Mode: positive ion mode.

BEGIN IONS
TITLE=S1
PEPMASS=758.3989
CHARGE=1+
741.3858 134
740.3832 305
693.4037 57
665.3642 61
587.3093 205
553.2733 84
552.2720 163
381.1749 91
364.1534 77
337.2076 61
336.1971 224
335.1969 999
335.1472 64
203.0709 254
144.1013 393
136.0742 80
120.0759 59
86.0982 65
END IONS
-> Ion C40H50F2N9O4+; neutral C40H49F2N9O4, RDBE 20; structure open. tR 303 s.
Fragment ions: 693.4037 = C40H50FN8O2+ loss of FNO2 | 740.3832 = C40H48F2N9O3+ loss of H2O

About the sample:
Source: Homo sapiens
Mass spectrometer: maXis
Preparation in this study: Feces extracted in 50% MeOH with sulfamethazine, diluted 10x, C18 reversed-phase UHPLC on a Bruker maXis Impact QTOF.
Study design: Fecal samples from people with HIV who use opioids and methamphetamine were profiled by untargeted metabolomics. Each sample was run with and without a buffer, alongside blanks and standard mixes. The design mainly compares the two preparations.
Material: feces
Extract: 50% methanol
Method: C18 RP-UHPLC, Bruker maXis Impact
Clinical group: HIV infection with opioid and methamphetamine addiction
Treatment: with buffer
Dataset: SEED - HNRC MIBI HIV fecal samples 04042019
